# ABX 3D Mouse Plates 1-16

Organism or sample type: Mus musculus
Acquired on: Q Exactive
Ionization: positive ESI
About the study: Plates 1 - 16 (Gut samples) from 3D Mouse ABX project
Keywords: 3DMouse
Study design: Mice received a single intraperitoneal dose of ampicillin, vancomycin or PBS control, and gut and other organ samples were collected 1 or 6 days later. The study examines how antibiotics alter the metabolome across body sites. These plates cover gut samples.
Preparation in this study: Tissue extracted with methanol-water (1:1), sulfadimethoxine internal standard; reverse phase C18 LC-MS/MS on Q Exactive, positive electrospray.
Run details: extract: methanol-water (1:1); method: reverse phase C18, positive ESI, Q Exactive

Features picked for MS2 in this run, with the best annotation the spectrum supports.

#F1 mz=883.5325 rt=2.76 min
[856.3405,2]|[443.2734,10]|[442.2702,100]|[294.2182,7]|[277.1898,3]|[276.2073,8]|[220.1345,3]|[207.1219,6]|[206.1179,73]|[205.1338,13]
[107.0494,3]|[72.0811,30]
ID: Composition C50H71N6O8+; not identified further. (p = 0.91).
Peak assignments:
m/z 72.0811 C4H10N+
m/z 205.1338 C12H17N2O+
m/z 206.1179 C12H16NO2+
m/z 276.2073 C16H26N3O+
m/z 294.2182 C16H28N3O2+
m/z 442.2702 C25H36N3O4+

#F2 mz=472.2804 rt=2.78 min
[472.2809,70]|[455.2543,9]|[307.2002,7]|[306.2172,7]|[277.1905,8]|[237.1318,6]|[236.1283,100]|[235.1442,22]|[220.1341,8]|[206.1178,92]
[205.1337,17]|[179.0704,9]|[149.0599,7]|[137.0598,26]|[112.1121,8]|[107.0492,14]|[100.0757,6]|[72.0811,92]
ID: Ion C26H38N3O5+, likely [M+H]+ of C26H37N3O5; structure open. (p = 0.94).
Ranked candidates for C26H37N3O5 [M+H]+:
COc1cc(CCC(=O)NCCCN(CCCCN)C(=O)CCc2ccc(O)cc2)ccc1O (in silico) (12%)
COc1cc(CCC(=O)N(CCCCN)CCCNC(=O)CCc2ccc(O)cc2)ccc1O (in silico) (5%)
other (83%)
Peak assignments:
m/z 72.0811 C4H10N+
m/z 100.0757 C5H10NO+
m/z 107.0492 C7H7O+
m/z 112.1121 C7H14N+
m/z 137.0598 C8H9O2+
m/z 149.0599 C9H9O2+
m/z 179.0704 C10H11O3+
m/z 205.1337 C12H17N2O+
m/z 206.1178 C12H16NO2+
m/z 220.1341 C13H18NO2+
m/z 235.1442 C13H19N2O2+
m/z 236.1283 C13H18NO3+
m/z 277.1905 C16H25N2O2+
m/z 306.2172 C17H28N3O2+
m/z 455.2543 C26H35N2O5+
m/z 472.2809 C26H38N3O5+ precursor

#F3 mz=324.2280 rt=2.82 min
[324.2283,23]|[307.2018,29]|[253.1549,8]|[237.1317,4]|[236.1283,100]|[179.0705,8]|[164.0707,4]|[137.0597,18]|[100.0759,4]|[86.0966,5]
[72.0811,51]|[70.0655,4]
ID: Ion C17H30N3O3+, likely [M+H]+ of C17H29N3O3; structure open. Likely class: Phenols. (p = 0.98).
Ranked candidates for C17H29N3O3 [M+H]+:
COc1cc(CCC(=O)NCCCNCCCCN)ccc1O (in silico) (19%)
COc1cc(CCC(=O)NCCCCNCCCN)ccc1O (in silico) (3%)
other (78%)
Peak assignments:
m/z 72.0811 C4H10N+
m/z 86.0966 C5H12N+
m/z 100.0759 C5H10NO+
m/z 137.0597 C8H9O2+
m/z 179.0705 C10H11O3+
m/z 236.1283 C13H18NO3+
m/z 253.1549 C13H21N2O3+
m/z 307.2018 C17H27N2O3+
m/z 324.2283 C17H30N3O3+ precursor

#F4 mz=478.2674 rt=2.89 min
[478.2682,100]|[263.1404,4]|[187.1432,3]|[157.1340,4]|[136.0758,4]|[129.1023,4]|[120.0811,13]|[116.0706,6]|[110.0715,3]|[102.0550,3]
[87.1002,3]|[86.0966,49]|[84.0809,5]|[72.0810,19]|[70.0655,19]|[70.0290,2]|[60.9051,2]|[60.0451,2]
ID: Composition C26H37N3NaO4+; not identified further. This ion alone may not settle the call. (p = 0.92).
Peak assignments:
m/z 60.0451 C2H6NO+
m/z 70.0290 C3H4NO+
m/z 70.0655 C4H8N+
m/z 72.0810 C4H10N+
m/z 84.0809 C5H10N+
m/z 86.0966 C5H12N+
m/z 102.0550 C4H8NO2+
m/z 110.0715 C5H8N3+
m/z 116.0706 C5H10NO2+
m/z 120.0811 C8H10N+
m/z 129.1023 C6H13N2O+
m/z 136.0758 C8H10NO+
m/z 157.1340 C8H17N2O+
m/z 478.2682 C26H37N3NaO4+ precursor

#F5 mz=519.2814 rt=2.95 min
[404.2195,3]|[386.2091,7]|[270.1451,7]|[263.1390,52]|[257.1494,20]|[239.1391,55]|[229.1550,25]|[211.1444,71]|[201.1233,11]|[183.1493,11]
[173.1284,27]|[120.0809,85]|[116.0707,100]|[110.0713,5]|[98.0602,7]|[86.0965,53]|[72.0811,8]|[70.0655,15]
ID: Ion C26H39N4O7+, likely [M+H]+ of C26H38N4O7; structure open. Likely class: Carboxylic acids and derivatives. (p = 0.96).
Peak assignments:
m/z 70.0655 C4H8N+
m/z 72.0811 C4H10N+
m/z 86.0965 C5H12N+
m/z 98.0602 C5H8NO+
m/z 110.0713 C5H8N3+
m/z 116.0707 C5H10NO2+
m/z 120.0809 C8H10N+
m/z 173.1284 C8H17N2O2+
m/z 183.1493 C10H19N2O+
m/z 201.1233 C9H17N2O3+
m/z 211.1444 C11H19N2O2+
m/z 229.1550 C11H21N2O3+
m/z 239.1391 C12H19N2O3+
m/z 257.1494 C12H21N2O4+
m/z 263.1390 C14H19N2O3+
m/z 270.1451 C12H20N3O4+

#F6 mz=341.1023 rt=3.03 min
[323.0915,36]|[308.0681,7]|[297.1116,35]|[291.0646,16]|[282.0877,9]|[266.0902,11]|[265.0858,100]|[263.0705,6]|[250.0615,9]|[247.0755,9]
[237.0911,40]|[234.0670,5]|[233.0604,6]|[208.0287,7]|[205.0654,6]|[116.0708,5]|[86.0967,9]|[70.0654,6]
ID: Ion C19H17O6+, likely [M+H]+ of C19H16O6; structure open. (p = 0.96).
Peak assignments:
m/z 205.0654 C15H9O+
m/z 233.0604 C16H9O2+
m/z 237.0911 C16H13O2+
m/z 247.0755 C17H11O2+
m/z 263.0705 C17H11O3+
m/z 265.0858 C17H13O3+
m/z 291.0646 C18H11O4+
m/z 297.1116 C18H17O4+
m/z 323.0915 C19H15O5+

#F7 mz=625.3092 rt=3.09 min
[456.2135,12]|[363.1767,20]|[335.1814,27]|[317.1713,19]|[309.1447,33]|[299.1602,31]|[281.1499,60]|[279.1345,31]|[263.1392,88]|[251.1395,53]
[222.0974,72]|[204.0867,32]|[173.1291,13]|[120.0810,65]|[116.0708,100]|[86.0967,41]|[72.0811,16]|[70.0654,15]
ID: Ion C29H45N4O11+, likely [M+H]+ of C29H44N4O11; structure open. (p = 0.94).
Ranked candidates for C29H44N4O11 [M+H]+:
CCC(C)C(NC(=O)C(CO)NCC(=O)C(O)C(O)C(O)CO)C(=O)NC(Cc1ccccc1)C(=O)N1CCCC1C(=O)O (in silico) (7%)
CC(C)CC(NC(=O)C(CO)NCC(=O)C(O)C(O)C(O)CO)C(=O)NC(Cc1ccccc1)C(=O)N1CCCC1C(=O)O (in silico) (5%)
other (88%)
Peak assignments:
m/z 70.0654 C4H8N+
m/z 72.0811 C4H10N+
m/z 86.0967 C5H12N+
m/z 116.0708 C5H10NO2+
m/z 120.0810 C8H10N+
m/z 173.1291 C8H17N2O2+
m/z 204.0867 C8H14NO5+
m/z 222.0974 C8H16NO6+
m/z 251.1395 C13H19N2O3+
m/z 263.1392 C14H19N2O3+
m/z 279.1345 C14H19N2O4+
m/z 281.1499 C14H21N2O4+
m/z 299.1602 C14H23N2O5+
m/z 309.1447 C15H21N2O5+
m/z 317.1713 C14H25N2O6+
m/z 363.1767 C15H27N2O8+
m/z 456.2135 C26H32O7+•

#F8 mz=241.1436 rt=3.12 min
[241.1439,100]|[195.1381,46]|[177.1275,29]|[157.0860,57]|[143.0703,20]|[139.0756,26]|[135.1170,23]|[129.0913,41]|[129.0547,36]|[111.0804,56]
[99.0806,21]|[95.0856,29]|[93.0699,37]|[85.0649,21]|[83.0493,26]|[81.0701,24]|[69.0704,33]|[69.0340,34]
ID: Ion C13H21O4+, likely [M+H]+ of C13H20O4; structure open. (p = 0.89).
Peak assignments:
m/z 69.0340 C4H5O+
m/z 69.0704 C5H9+
m/z 81.0701 C6H9+
m/z 83.0493 C5H7O+
m/z 85.0649 C5H9O+
m/z 93.0699 C7H9+
m/z 95.0856 C7H11+
m/z 99.0806 C6H11O+
m/z 111.0804 C7H11O+
m/z 129.0547 C6H9O3+
m/z 129.0913 C7H13O2+
m/z 135.1170 C10H15+
m/z 139.0756 C8H11O2+
m/z 143.0703 C7H11O3+
m/z 157.0860 C8H13O3+
m/z 177.1275 C12H17O+
m/z 195.1381 C12H19O2+
m/z 241.1439 C13H21O4+ precursor

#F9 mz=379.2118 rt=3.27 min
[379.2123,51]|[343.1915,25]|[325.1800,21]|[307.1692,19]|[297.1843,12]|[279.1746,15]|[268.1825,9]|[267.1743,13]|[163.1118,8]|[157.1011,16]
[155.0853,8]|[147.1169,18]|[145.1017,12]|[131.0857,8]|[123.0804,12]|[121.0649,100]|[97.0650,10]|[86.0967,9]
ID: Ion C21H31O6+, likely [M+H]+ of C21H30O6; structure open. Likely class: Steroids and steroid derivatives. (p = 0.98).
Ranked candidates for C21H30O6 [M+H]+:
CC12CCC(=O)C=C1CCC1C2C(O)CC2(C)C1CCC2(O)C(=O)C(O)O (15%)
18-hydroxycortisol, CC12CCC(=O)C=C1CCC1C2C(O)CC2(CO)C1CCC2(O)C(=O)CO (8%)
CC12CCC(=O)C=C1CC(O)C1C2C(O)CC2(C)C1CCC2(O)C(=O)CO (5%)
CC12CCC(=O)C=C1CCC1C2C(O)CC23COC(O)(CO)C2(O)CCC13 (5%)
CC12CCC(=O)C=C1CCC1C2C(O)CC2(C)C(O)(C(=O)CO)CCC12O (4%)
other (63%)
Peak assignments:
m/z 97.0650 C6H9O+
m/z 121.0649 C8H9O+
m/z 123.0804 C8H11O+
m/z 131.0857 C10H11+
m/z 145.1017 C11H13+
m/z 147.1169 C11H15+
m/z 155.0853 C12H11+
m/z 157.1011 C12H13+
m/z 163.1118 C11H15O+
m/z 267.1743 C19H23O+
m/z 279.1746 C20H23O+
m/z 297.1843 C20H25O2+
m/z 307.1692 C21H23O2+
m/z 325.1800 C21H25O3+
m/z 343.1915 C21H27O4+
m/z 379.2123 C21H31O6+ precursor

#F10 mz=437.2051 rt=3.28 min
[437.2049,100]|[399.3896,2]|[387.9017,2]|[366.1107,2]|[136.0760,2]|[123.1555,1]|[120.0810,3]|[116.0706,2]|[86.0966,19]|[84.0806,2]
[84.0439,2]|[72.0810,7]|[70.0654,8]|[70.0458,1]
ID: Ion C23H30N2NaO5+, likely [M+Na]+ of C23H30N2O5; structure open. Likely class: Phenols. This ion alone may not settle the call. (p = 0.93).
Peak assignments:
m/z 70.0654 C4H8N+
m/z 72.0810 C4H10N+
m/z 84.0439 C4H6NO+
m/z 84.0806 C5H10N+
m/z 86.0966 C5H12N+
m/z 116.0706 C5H10NO2+
m/z 120.0810 C8H10N+
m/z 136.0760 C8H10NO+
m/z 437.2049 C23H30N2NaO5+ precursor

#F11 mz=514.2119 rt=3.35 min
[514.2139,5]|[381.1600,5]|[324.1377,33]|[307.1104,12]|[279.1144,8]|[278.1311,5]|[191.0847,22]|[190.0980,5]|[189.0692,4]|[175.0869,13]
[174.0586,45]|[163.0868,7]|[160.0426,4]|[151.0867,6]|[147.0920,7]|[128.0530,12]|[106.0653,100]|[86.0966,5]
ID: Ion C25H32N5O5S+, likely [M+H]+ of C25H31N5O5S; structure open. (p = 0.91).
Ranked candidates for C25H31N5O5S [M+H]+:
CC1(C)SC(CNC(=O)C(NC(=O)CNC(=O)C(N)c2ccccc2)c2ccccc2)NC1C(=O)O (in silico) (11%)
other (89%)
Peak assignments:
m/z 86.0966 C5H12N+
m/z 106.0653 C7H8N+
m/z 128.0530 C6H10NS+
m/z 147.0920 C9H11N2+
m/z 151.0867 C8H11N2O+
m/z 163.0868 C9H11N2O+
m/z 174.0586 C7H12NO2S+
m/z 175.0869 C10H11N2O+
m/z 190.0980 C10H12N3O+
m/z 191.0847 C7H15N2O2S+
m/z 381.1600 C17H25N4O4S+
m/z 514.2139 C25H32N5O5S+ precursor

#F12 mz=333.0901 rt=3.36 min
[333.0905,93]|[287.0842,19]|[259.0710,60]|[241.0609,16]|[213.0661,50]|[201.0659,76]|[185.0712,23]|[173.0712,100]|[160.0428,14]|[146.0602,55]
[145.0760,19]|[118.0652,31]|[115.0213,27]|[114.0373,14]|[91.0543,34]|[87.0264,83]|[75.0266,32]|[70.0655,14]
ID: Ion formula probably C16H17N2O4S+. (p = 0.69).
Peak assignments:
m/z 70.0655 C4H8N+
m/z 75.0266 C3H7S+
m/z 87.0264 C4H7S+
m/z 91.0543 C7H7+
m/z 114.0373 C5H8NS+
m/z 115.0213 C5H7OS+
m/z 118.0652 C8H8N+
m/z 145.0760 C9H9N2+
m/z 146.0602 C9H8NO+
m/z 160.0428 C6H10NO2S+
m/z 173.0712 C10H9N2O+
m/z 185.0712 C11H9N2O+
m/z 201.0659 C11H9N2O2+
m/z 213.0661 C12H9N2O2+
m/z 241.0609 C13H9N2O3+
m/z 259.0710 C13H11N2O4+
m/z 287.0842 C15H15N2O2S+
m/z 333.0905 C16H17N2O4S+ precursor

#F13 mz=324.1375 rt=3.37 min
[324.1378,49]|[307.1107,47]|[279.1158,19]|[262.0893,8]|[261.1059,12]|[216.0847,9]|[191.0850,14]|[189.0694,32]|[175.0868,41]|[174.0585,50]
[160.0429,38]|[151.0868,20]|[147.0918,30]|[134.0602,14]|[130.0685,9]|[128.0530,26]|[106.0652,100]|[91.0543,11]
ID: Composition C15H22N3O3S+; not identified further. Likely class: Carboxylic acids and derivatives. (p = 1.00).
Peak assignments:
m/z 91.0543 C7H7+
m/z 106.0652 C7H8N+
m/z 128.0530 C6H10NS+
m/z 130.0685 C6H12NS+
m/z 134.0602 C8H8NO+
m/z 147.0918 C9H11N2+
m/z 151.0868 C8H11N2O+
m/z 160.0429 C6H10NO2S+
m/z 174.0585 C7H12NO2S+
m/z 175.0868 C10H11N2O+
m/z 189.0694 C7H13N2O2S+
m/z 191.0850 C7H15N2O2S+
m/z 216.0847 C13H14NS+
m/z 261.1059 C14H17N2OS+
m/z 262.0893 C14H16NO2S+
m/z 279.1158 C14H19N2O2S+
m/z 307.1107 C15H19N2O3S+
m/z 324.1378 C15H22N3O3S+ precursor

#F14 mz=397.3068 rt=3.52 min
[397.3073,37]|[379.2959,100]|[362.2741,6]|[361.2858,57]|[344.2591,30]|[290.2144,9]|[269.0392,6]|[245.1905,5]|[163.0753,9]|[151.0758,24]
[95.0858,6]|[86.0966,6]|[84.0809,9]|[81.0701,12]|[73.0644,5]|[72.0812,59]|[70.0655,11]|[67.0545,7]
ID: Ion C22H41N2O4+, likely [M+H]+ of C22H40N2O4; structure open. (p = 0.93).
Peak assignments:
m/z 67.0545 C5H7+
m/z 70.0655 C4H8N+
m/z 72.0812 C4H10N+
m/z 73.0644 C4H9O+
m/z 81.0701 C6H9+
m/z 84.0809 C5H10N+
m/z 86.0966 C5H12N+
m/z 95.0858 C7H11+
m/z 151.0758 C9H11O2+
m/z 163.0753 C10H11O2+
m/z 344.2591 C22H34NO2+
m/z 361.2858 C22H37N2O2+
m/z 379.2959 C22H39N2O3+
m/z 397.3073 C22H41N2O4+ precursor

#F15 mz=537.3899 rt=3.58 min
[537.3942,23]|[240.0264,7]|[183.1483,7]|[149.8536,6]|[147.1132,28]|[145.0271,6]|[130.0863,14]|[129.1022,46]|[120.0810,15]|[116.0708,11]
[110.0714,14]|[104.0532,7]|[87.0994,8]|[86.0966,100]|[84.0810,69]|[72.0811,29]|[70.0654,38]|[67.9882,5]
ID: Composition C30H53N2O6+; not identified further. (p = 1.00).
Peak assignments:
m/z 70.0654 C4H8N+
m/z 72.0811 C4H10N+
m/z 84.0810 C5H10N+
m/z 86.0966 C5H12N+
m/z 116.0708 C5H10NO2+
m/z 120.0810 C8H10N+
m/z 129.1022 C6H13N2O+
m/z 130.0863 C6H12NO2+
m/z 147.1132 C6H15N2O2+
m/z 537.3942 C30H53N2O6+ precursor

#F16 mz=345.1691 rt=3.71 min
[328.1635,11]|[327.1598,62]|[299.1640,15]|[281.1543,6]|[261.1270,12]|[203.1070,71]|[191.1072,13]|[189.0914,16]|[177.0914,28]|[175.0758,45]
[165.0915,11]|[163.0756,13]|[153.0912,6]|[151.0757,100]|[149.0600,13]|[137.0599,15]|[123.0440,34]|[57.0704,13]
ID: Composition C20H25O5+; not identified further. (p = 1.00).
Peak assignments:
m/z 57.0704 C4H9+
m/z 123.0440 C7H7O2+
m/z 137.0599 C8H9O2+
m/z 149.0600 C9H9O2+
m/z 151.0757 C9H11O2+
m/z 153.0912 C9H13O2+
m/z 163.0756 C10H11O2+
m/z 165.0915 C10H13O2+
m/z 175.0758 C11H11O2+
m/z 177.0914 C11H13O2+
m/z 189.0914 C12H13O2+
m/z 191.1072 C12H15O2+
m/z 203.1070 C13H15O2+
m/z 261.1270 C19H17O+
m/z 281.1543 C19H21O2+
m/z 299.1640 C19H23O3+
m/z 327.1598 C20H23O4+

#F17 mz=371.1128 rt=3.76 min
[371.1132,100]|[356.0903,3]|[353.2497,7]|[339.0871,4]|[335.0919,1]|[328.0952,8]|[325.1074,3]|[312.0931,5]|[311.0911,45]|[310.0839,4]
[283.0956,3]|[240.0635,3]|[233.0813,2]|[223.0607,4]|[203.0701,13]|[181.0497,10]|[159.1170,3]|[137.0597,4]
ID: Composition C20H19O7+; not identified further. (p = 0.99).
Peak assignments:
m/z 137.0597 C8H9O2+
m/z 159.1170 C12H15+
m/z 181.0497 C9H9O4+
m/z 203.0701 C12H11O3+
m/z 223.0607 C11H11O5+
m/z 283.0956 C17H15O4+
m/z 311.0911 C18H15O5+
m/z 325.1074 C19H17O5+
m/z 328.0952 C18H16O6+•
m/z 339.0871 C19H15O6+
m/z 371.1132 C20H19O7+ precursor

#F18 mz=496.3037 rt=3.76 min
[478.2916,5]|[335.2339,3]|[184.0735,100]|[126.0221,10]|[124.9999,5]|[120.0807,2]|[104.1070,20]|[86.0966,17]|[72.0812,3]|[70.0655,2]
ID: Lipid PC 15:0 (C23H46NO8P, [M+H]+); chains and positions are not fixed. (p = 0.94).
Peak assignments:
m/z 86.0966 C5H12N+
m/z 104.1070 C5H14NO+
m/z 124.9999 C2H6O4P+
m/z 184.0735 C5H15NO4P+
m/z 478.2916 C23H45NO7P+

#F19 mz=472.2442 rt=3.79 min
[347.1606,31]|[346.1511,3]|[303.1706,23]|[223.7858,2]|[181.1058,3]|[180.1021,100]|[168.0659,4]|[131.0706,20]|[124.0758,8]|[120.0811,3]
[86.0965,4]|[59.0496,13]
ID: Composition C25H34N3O6+; not identified further. This ion alone may not settle the call. (p = 0.93).
Peak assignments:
m/z 59.0496 C3H7O+
m/z 124.0758 C7H10NO+
m/z 131.0706 C6H11O3+
m/z 168.0659 C8H10NO3+
m/z 180.1021 C10H14NO2+
m/z 303.1706 C17H23N2O3+
m/z 347.1606 C18H23N2O5+

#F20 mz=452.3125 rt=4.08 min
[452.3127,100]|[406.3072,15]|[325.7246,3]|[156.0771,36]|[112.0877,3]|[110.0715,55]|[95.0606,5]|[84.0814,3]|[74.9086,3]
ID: Ion C24H42N3O5+, likely [M+H]+ of C24H41N3O5; structure open. Likely class: Carboxylic acids and derivatives. (p = 0.94).
Ranked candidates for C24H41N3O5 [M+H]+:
O=C(O)CCCCCCCCCCCCCCCCC(=O)NC(Cc1cnc[nH]1)C(=O)O (in silico) (12%)
O=C(CCCCCCCC1OC1CCCCCCCCO)NC(Cc1cnc[nH]1)C(=O)O (in silico) (4%)
other (84%)
Peak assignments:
m/z 84.0814 C5H10N+
m/z 95.0606 C5H7N2+
m/z 110.0715 C5H8N3+
m/z 112.0877 C5H10N3+
m/z 156.0771 C6H10N3O2+
m/z 406.3072 C23H40N3O3+
m/z 452.3127 C24H42N3O5+ precursor

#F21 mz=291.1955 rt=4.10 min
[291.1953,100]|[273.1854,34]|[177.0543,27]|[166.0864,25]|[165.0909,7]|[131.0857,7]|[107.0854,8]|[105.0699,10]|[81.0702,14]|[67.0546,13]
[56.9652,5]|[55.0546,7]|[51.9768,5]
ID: Composition C18H27O3+; not identified further. Likely class: Fatty Acyls. (p = 1.00).
Ranked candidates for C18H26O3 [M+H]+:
oxabolone, CC12CCC3C4CCC(=O)C(O)=C4CCC3C1CCC2O (35%)
other (65%)
Peak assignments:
m/z 55.0546 C4H7+
m/z 67.0546 C5H7+
m/z 81.0702 C6H9+
m/z 105.0699 C8H9+
m/z 107.0854 C8H11+
m/z 131.0857 C10H11+
m/z 165.0909 C10H13O2+
m/z 177.0543 C10H9O3+
m/z 273.1854 C18H25O2+
m/z 291.1953 C18H27O3+ precursor

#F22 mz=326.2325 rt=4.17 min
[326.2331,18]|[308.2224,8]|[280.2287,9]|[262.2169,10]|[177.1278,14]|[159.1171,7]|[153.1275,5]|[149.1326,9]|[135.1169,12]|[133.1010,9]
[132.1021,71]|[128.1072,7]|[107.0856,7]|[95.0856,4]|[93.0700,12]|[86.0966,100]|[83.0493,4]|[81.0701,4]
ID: Ion C18H32NO4+, likely [M+H]+ of C18H31NO4; structure open. Likely class: Carboxylic acids and derivatives. (p = 0.70).
Ranked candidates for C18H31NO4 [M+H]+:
N-<9,10-dihydrojasmonoyl>-(S)-isoleucine, CCCCCC1C(=O)CCC1CC(=O)NC(C(=O)O)C(C)CC (21%)
other (79%)
Peak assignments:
m/z 83.0493 C5H7O+
m/z 86.0966 C5H12N+
m/z 93.0700 C7H9+
m/z 95.0856 C7H11+
m/z 107.0856 C8H11+
m/z 128.1072 C7H14NO+
m/z 132.1021 C6H14NO2+
m/z 133.1010 C10H13+
m/z 135.1169 C10H15+
m/z 149.1326 C11H17+
m/z 153.1275 C10H17O+
m/z 159.1171 C12H15+
m/z 177.1278 C12H17O+
m/z 262.2169 C17H28NO+
m/z 280.2287 C17H30NO2+
m/z 308.2224 C18H30NO3+
m/z 326.2331 C18H32NO4+ precursor

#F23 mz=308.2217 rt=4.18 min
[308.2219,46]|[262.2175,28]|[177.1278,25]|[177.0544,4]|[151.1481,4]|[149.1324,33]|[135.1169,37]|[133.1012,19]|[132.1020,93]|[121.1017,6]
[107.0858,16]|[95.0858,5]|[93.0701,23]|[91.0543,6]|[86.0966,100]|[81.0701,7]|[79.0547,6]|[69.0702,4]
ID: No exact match. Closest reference: FA 10:2 amide of leucine ([M+H]+ 282.2064), shifted by +26.0157 (+C2H2). Ion C18H30NO3+, neutral C18H29NO3. Probably C2H2 more (two carbons and a double bond); the site is not known. The scaffold is a hypothesis.
Peak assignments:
m/z 69.0702 C5H9+
m/z 79.0547 C6H7+
m/z 81.0701 C6H9+
m/z 86.0966 C5H12N+
m/z 91.0543 C7H7+
m/z 93.0701 C7H9+
m/z 95.0858 C7H11+
m/z 107.0858 C8H11+
m/z 121.1017 C9H13+
m/z 132.1020 C6H14NO2+
m/z 133.1012 C10H13+
m/z 135.1169 C10H15+
m/z 149.1324 C11H17+
m/z 177.1278 C12H17O+
m/z 262.2175 C17H28NO+
m/z 308.2219 C18H30NO3+ precursor

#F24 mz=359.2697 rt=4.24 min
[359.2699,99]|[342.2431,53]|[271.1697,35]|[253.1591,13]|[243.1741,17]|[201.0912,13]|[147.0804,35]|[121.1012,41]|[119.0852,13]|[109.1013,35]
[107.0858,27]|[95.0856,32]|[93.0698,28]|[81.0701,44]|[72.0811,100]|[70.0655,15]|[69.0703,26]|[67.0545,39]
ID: Ion formula probably C22H35N2O2+. (p = 0.76).
Peak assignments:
m/z 67.0545 C5H7+
m/z 69.0703 C5H9+
m/z 70.0655 C4H8N+
m/z 72.0811 C4H10N+
m/z 81.0701 C6H9+
m/z 93.0698 C7H9+
m/z 95.0856 C7H11+
m/z 107.0858 C8H11+
m/z 109.1013 C8H13+
m/z 119.0852 C9H11+
m/z 121.1012 C9H13+
m/z 147.0804 C10H11O+
m/z 201.0912 C13H13O2+
m/z 243.1741 C17H23O+
m/z 271.1697 C18H23O2+
m/z 342.2431 C22H32NO2+
m/z 359.2699 C22H35N2O2+ precursor

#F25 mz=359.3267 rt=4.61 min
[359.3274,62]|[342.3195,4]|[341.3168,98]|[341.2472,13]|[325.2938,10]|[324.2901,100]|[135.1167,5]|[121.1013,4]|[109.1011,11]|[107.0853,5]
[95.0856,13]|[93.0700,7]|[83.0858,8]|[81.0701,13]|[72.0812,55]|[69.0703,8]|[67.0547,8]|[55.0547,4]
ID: Ion C20H43N2O3+, likely [M+H]+ of C20H42N2O3; structure open. (p = 0.99).
Ranked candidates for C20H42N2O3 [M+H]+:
NCCCCNC(=O)CCCCCCCCC(O)CCCCCCO (in silico) (9%)
NCCCCNC(=O)CCCCCCCC(O)CCCCCCCO (in silico) (7%)
other (84%)
Peak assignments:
m/z 55.0547 C4H7+
m/z 67.0547 C5H7+
m/z 69.0703 C5H9+
m/z 72.0812 C4H10N+
m/z 81.0701 C6H9+
m/z 83.0858 C6H11+
m/z 93.0700 C7H9+
m/z 95.0856 C7H11+
m/z 107.0853 C8H11+
m/z 109.1011 C8H13+
m/z 121.1013 C9H13+
m/z 135.1167 C10H15+
m/z 324.2901 C20H38NO2+
m/z 341.3168 C20H41N2O2+
m/z 359.3274 C20H43N2O3+ precursor

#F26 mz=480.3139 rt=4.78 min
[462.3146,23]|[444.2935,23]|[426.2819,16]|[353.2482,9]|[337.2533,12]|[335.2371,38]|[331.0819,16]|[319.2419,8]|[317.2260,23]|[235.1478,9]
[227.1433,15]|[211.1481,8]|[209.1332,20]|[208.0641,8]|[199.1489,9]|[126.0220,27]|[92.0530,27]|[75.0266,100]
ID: Composition C27H46NO4S+; not identified further. Likely class: Steroids and steroid derivatives. (p = 0.96).
Ranked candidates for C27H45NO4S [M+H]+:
CSCCNC(=O)CCC(C)C1CCC2C3C(=O)CC4CC(O)CCC4(C)C3CC(O)C12C (33%)
CSCCNC(=O)CCC(C)C1CCC2C3C(=O)C(O)C4CC(O)CCC4(C)C3CCC12C (in silico) (11%)
other (56%)
Peak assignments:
m/z 75.0266 C3H7S+
m/z 92.0530 C3H10NS+
m/z 126.0220 C2H8NO3S+
m/z 199.1489 C15H19+
m/z 208.0641 C7H14NO4S+
m/z 209.1332 C16H17+
m/z 211.1481 C16H19+
m/z 227.1433 C16H19O+
m/z 235.1478 C18H19+
m/z 317.2260 C24H29+
m/z 319.2419 C24H31+
m/z 335.2371 C24H31O+
m/z 337.2533 C24H33O+
m/z 353.2482 C24H33O2+
m/z 426.2819 C27H40NOS+
m/z 444.2935 C27H42NO2S+

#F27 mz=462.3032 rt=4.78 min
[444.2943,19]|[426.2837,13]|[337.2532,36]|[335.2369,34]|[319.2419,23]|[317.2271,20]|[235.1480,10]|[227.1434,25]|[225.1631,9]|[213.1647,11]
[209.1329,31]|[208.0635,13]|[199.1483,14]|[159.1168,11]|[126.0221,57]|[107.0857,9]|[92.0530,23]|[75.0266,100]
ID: Ion formula probably C27H44NO3S+. This ion alone may not settle the call. (p = 0.79).
Peak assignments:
m/z 75.0266 C3H7S+
m/z 92.0530 C3H10NS+
m/z 107.0857 C8H11+
m/z 126.0221 C2H8NO3S+
m/z 159.1168 C12H15+
m/z 199.1483 C15H19+
m/z 209.1329 C16H17+
m/z 213.1647 C16H21+
m/z 225.1631 C17H21+
m/z 227.1434 C16H19O+
m/z 235.1480 C18H19+
m/z 317.2271 C24H29+
m/z 319.2419 C24H31+
m/z 335.2369 C24H31O+
m/z 337.2532 C24H33O+
m/z 426.2837 C27H40NOS+
m/z 444.2943 C27H42NO2S+

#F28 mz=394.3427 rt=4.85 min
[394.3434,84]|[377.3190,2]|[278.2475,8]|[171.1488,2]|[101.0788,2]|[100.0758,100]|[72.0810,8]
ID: Ion C23H44N3O2+, likely [M+H]+ of C23H43N3O2; structure open. (p = 0.97).
Ranked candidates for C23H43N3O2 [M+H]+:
CCCCCC=CCC=CCCCC(=O)NCCCCNCCCNC(C)=O (in silico) (15%)
other (85%)
Peak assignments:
m/z 72.0810 C4H10N+
m/z 100.0758 C5H10NO+
m/z 278.2475 C18H32NO+
m/z 394.3434 C23H44N3O2+ precursor

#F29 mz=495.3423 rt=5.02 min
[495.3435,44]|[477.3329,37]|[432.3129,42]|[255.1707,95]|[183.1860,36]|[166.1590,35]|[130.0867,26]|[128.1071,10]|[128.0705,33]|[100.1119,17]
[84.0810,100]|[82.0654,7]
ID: Composition C27H47N2O6+; not identified further. (p = 0.93).
Peak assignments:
m/z 82.0654 C5H8N+
m/z 84.0810 C5H10N+
m/z 100.1119 C6H14N+
m/z 128.0705 C6H10NO2+
m/z 128.1071 C7H14NO+
m/z 130.0867 C6H12NO2+
m/z 166.1590 C11H20N+
m/z 183.1860 C11H23N2+
m/z 255.1707 C13H23N2O3+
m/z 432.3129 C26H42NO4+
m/z 477.3329 C27H45N2O5+
m/z 495.3435 C27H47N2O6+ precursor
